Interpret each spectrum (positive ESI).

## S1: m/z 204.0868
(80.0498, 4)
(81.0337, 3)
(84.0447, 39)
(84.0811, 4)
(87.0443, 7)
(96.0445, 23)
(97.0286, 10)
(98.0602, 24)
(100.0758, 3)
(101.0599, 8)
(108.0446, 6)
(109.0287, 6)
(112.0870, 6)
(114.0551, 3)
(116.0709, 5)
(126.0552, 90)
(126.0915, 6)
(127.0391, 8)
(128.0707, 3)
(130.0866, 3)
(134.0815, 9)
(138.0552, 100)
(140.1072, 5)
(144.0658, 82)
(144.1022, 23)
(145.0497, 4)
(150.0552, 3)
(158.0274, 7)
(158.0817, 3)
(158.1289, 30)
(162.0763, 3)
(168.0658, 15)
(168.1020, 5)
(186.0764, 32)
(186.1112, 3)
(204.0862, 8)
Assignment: Composition C8H14NO5+; not identified further. Likely class: Organooxygen compounds. May be an in-source fragment. Confidence 1.00. Elutes at 35 s.
Peaks: 84.0447 C4H6NO+ (loss of C4H8O4) | 87.0443 C4H7O2+ (loss of C4H7NO3) | 96.0445 C5H6NO+ (loss of C3H8O4) | 97.0286 C5H5O2+ (loss of C3H9NO3) | 98.0602 C5H8NO+ (loss of C3H6O4) | 101.0599 C5H9O2+ (loss of C3H5NO3) | 108.0446 C6H6NO+ (loss of C2H8O4) | 109.0287 C6H5O2+ (loss of C2H9NO3) | 116.0709 C5H10NO2+ (loss of C3H4O3) | 126.0552 C6H8NO2+ (loss of C2H6O3) | 126.0915 C7H12NO+ (loss of CH2O4) | 127.0391 C6H7O3+ (loss of C2H7NO2) | 134.0815 C5H12NO3+ (loss of C3H2O2) | 138.0552 C7H8NO2+ (loss of CH6O3) | 144.0658 C6H10NO3+ (loss of C2H4O2) | 145.0497 C6H9O4+ (loss of C2H5NO) | 168.0658 C8H10NO3+ (loss of 2 H2O) | 186.0764 C8H12NO4+ (loss of H2O) | 204.0862 C8H14NO5+ precursor

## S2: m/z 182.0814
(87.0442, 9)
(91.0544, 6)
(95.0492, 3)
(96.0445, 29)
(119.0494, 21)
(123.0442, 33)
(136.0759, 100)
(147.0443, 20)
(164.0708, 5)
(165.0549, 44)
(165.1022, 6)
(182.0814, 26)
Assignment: [M+H]+ of Tyrosine (C9H11NO3); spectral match. NC(Cc1ccc(O)cc1)C(=O)O. Compound class: Organic acids and derivatives / Carboxylic acids and derivatives. Elutes at 41 s.
Peaks: 91.0544 C7H7+ (loss of C2H5NO3) | 95.0492 C6H7O+ (loss of C3H5NO2) | 119.0494 C8H7O+ (loss of CH5NO2) | 123.0442 C7H7O2+ (loss of C2H5NO) | 136.0759 C8H10NO+ (loss of CH2O2) | 147.0443 C9H7O2+ (loss of H2O + NH3) | 165.0549 C9H9O3+ (loss of NH3) | 182.0814 C9H12NO3+ precursor

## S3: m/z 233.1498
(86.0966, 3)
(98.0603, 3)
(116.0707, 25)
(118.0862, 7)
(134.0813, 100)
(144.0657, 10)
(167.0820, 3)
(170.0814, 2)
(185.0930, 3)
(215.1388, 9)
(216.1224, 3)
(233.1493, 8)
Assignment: C10H21N2O4+; most likely C10H20N2O4 as [M+H]+. No structure assigned. Likely class: Carboxylic acids and derivatives. Confidence 0.98. Elutes at 49 s.
Peaks: 116.0707 C5H10NO2+ (loss of C5H11NO2) | 118.0862 C5H12NO2+ (loss of C5H9NO2) | 134.0813 C5H12NO3+ (loss of C5H9NO) | 144.0657 C6H10NO3+ (loss of C4H11NO) | 215.1388 C10H19N2O3+ (loss of H2O) | 233.1493 C10H21N2O4+ precursor

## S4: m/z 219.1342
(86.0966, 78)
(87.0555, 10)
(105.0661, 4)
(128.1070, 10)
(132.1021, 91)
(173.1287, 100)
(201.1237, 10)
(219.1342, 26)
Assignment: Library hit: Serylleucine; C9H18N2O4; [M+H]+; CC(C)CC(NC(=O)C(N)CO)C(=O)O. Isomers are not excluded. Class: Organic acids and derivatives > Carboxylic acids and derivatives. Elutes at 51 s.
Peaks: 86.0966 C5H12N+ (loss of C4H7NO4) | 87.0555 C3H7N2O+ (loss of C6H12O3) | 132.1021 C6H14NO2+ (loss of C3H5NO2) | 173.1287 C8H17N2O2+ (loss of CH2O2) | 201.1237 C9H17N2O3+ (loss of H2O) | 219.1342 C9H19N2O4+ precursor

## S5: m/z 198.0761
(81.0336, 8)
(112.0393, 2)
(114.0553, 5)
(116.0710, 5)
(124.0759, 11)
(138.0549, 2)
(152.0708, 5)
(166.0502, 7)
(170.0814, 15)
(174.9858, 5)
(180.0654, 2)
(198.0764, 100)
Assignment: Composition C9H12NO4+; not identified further. Confidence 1.00. Elutes at 54 s.
Peaks: 81.0336 C5H5O+ (loss of C4H7NO3) | 112.0393 C5H6NO2+ (loss of C4H6O2) | 114.0553 C5H8NO2+ (loss of C4H4O2) | 116.0710 C5H10NO2+ (loss of C4H2O2) | 124.0759 C7H10NO+ (loss of C2H2O3) | 138.0549 C7H8NO2+ (loss of C2H4O2) | 152.0708 C8H10NO2+ (loss of CH2O2) | 166.0502 C8H8NO3+ (loss of CH4O) | 170.0814 C8H12NO3+ (loss of CO) | 180.0654 C9H10NO3+ (loss of H2O) | 198.0764 C9H12NO4+ precursor

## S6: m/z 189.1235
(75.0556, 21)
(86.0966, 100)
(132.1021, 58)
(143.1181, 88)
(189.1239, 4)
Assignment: C8H17N2O3+; most likely C8H16N2O3 as [M+H]+. No structure assigned. Likely class: Carboxylic acids and derivatives. Confidence 0.97. Elutes at 57 s.
Structure candidates for C8H16N2O3 [M+H]+, most likely first: Gly-Ile, CCC(C)C(NC(=O)CN)C(=O)O, p=0.16 | Gly-Leu, CC(C)CC(NC(=O)CN)C(=O)O, p=0.12 | something else, p=0.72
Peaks: 75.0556 C2H7N2O+ (loss of C6H10O2) | 86.0966 C5H12N+ (loss of C3H5NO3) | 132.1021 C6H14NO2+ (loss of C2H3NO) | 143.1181 C7H15N2O+ (loss of CH2O2) | 189.1239 C8H17N2O3+ precursor

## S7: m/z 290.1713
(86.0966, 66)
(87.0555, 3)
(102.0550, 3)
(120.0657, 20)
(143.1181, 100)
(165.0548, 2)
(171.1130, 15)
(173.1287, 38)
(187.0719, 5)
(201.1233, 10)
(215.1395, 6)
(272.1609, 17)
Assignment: C12H24N3O5+; most likely C12H23N3O5 as [M+H]+. No structure assigned. Likely class: Carboxylic acids and derivatives. Confidence 0.98. Elutes at 58 s.
Structure candidates for C12H23N3O5 [M+H]+, most likely first: Leu-Ser-Ala, CC(C)CC(N)C(=O)NC(CO)C(=O)NC(C)C(=O)O, p=0.08 | Ser-Leu-Ala, CC(C)CC(NC(=O)C(N)CO)C(=O)NC(C)C(=O)O, p=0.07 | Gly-Leu-Thr, CC(C)CC(NC(=O)CN)C(=O)NC(C(=O)O)C(C)O, p=0.06 | something else, p=0.79
Peaks: 86.0966 C5H12N+ | 120.0657 C4H10NO3+ (loss of C8H14N2O2) | 143.1181 C7H15N2O+ (loss of C5H9NO4) | 171.1130 C8H15N2O2+ (loss of C4H9NO3) | 173.1287 C8H17N2O2+ (loss of C4H7NO3) | 187.0719 C7H11N2O4+ (loss of C5H13NO) | 201.1233 C9H17N2O3+ (loss of C3H7NO2) | 215.1395 C10H19N2O3+ (loss of C2H5NO2) | 272.1609 C12H22N3O4+ (loss of H2O)

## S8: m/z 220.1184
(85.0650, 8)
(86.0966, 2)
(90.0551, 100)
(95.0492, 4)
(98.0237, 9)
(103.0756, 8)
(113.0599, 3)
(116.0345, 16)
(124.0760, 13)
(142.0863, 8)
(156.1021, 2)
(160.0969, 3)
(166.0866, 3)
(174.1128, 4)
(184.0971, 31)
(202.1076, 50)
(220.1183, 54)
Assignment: Putatively pantothenic acid (C9H17NO5, [M+H]+): CC(C)(CO)C(O)C(=O)NCCC(=O)O. Belongs to Organic oxygen compounds > Organooxygen compounds. Elutes at 67 s.
Peaks: 85.0650 C5H9O+ (loss of C4H9NO4) | 86.0966 C5H12N+ (loss of C4H6O5) | 90.0551 C3H8NO2+ (loss of C6H10O3) | 95.0492 C6H7O+ (loss of C3H11NO4) | 98.0237 C4H4NO2+ (loss of C5H14O3) | 103.0756 C5H11O2+ (*C(O)C(C)(C)CO) | 113.0599 C6H9O2+ (loss of C3H9NO3) | 116.0345 C4H6NO3+ (*C(=O)NCCC(=O)O) | 124.0760 C7H10NO+ (loss of C2H8O4) | 142.0863 C7H12NO2+ (loss of C2H6O3) | 156.1021 C8H14NO2+ (loss of CH2O2 + H2O) | 160.0969 C7H14NO3+ (*CNC(=O)C(O)C(C)(C)CO) | 166.0866 C9H12NO2+ (loss of 3 H2O) | 174.1128 C8H16NO3+ (loss of CH2O2) | 184.0971 C9H14NO3+ (loss of 2 H2O) | 202.1076 C9H16NO4+ (loss of H2O) | 220.1183 C9H18NO5+ precursor

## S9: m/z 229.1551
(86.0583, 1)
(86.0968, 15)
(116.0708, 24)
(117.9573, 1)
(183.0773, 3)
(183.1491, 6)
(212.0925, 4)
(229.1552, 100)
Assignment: C11H21N2O3+; most likely C11H20N2O3 as [M+H]+. No structure assigned. Likely class: Carboxylic acids and derivatives. Confidence 0.97. Elutes at 83 s.
Structure candidates for C11H20N2O3 [M+H]+, most likely first: H-Ile-Pro-OH, CCC(C)C(N)C(=O)N1CCCC1C(=O)O, p=0.17 | Leucylproline, CC(C)CC(N)C(=O)N1CCCC1C(=O)O, p=0.14 | something else, p=0.69
Peaks: 86.0968 C5H12N+ (loss of C6H9NO3) | 116.0708 C5H10NO2+ (loss of C6H11NO) | 183.1491 C10H19N2O+ (loss of CH2O2) | 229.1552 C11H21N2O3+ precursor

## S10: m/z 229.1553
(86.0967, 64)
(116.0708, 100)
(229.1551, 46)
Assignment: C11H21N2O3+; most likely C11H20N2O3 as [M+H]+. No structure assigned. Likely class: Carboxylic acids and derivatives. Confidence 1.00. Elutes at 88 s.
Structure candidates for C11H20N2O3 [M+H]+, most likely first: H-Ile-Pro-OH, CCC(C)C(N)C(=O)N1CCCC1C(=O)O, p=0.18 | Leucylproline, CC(C)CC(N)C(=O)N1CCCC1C(=O)O, p=0.14 | something else, p=0.68
Peaks: 86.0967 C5H12N+ (loss of C6H9NO3) | 116.0708 C5H10NO2+ (loss of C6H11NO) | 229.1551 C11H21N2O3+ precursor

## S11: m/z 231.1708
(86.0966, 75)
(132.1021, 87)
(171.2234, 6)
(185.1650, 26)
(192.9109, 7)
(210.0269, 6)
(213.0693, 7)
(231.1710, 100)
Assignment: C11H23N2O3+; most likely C11H22N2O3 as [M+H]+. No structure assigned. Likely class: Carboxylic acids and derivatives. Confidence 0.97. Elutes at 115 s.
Structure candidates for C11H22N2O3 [M+H]+, most likely first: Valylleucine, CC(C)CC(NC(=O)C(N)C(C)C)C(=O)O, p=0.06 | ValylIsoleucine, CCC(C)C(NC(=O)C(N)C(C)C)C(=O)O, p=0.06 | something else, p=0.88
Peaks: 86.0966 C5H12N+ (loss of C6H11NO3) | 132.1021 C6H14NO2+ (loss of C5H9NO) | 185.1650 C10H21N2O+ (loss of CH2O2) | 231.1710 C11H23N2O3+ precursor

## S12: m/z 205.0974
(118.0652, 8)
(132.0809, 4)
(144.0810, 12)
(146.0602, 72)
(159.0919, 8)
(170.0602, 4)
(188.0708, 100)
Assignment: Tryptophan, C11H12N2O2, [M+H]+, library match (level 2). SMILES NC(Cc1c[nH]c2ccccc12)C(=O)O Ambiguous: O=C(O)CNCc1c[nH]c2ccccc12 fits too. (Organoheterocyclic compounds > Indoles and derivatives). Elutes at 117 s.
Peaks: 118.0652 C8H8N+ (loss of C3H5NO2) | 132.0809 C9H10N+ (loss of C2H3NO2) | 144.0810 C10H10N+ (loss of CH3NO2) | 146.0602 C9H8NO+ (loss of C2H5NO) | 159.0919 C10H11N2+ (loss of CH2O2) | 170.0602 C11H8NO+ (loss of H2O + NH3) | 188.0708 C11H10NO2+ (loss of NH3)

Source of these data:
Organism: Mus musculus
MS platform: Q Exactive
Preparation in this study: Fecal extracts analysed by untargeted LC-MS/MS on a Q Exactive.
Run details: treatment: BSH inactive (BSH-); medium: normal chow diet; material: feces
Title: BSH diet mouse fecal QE
MassIVE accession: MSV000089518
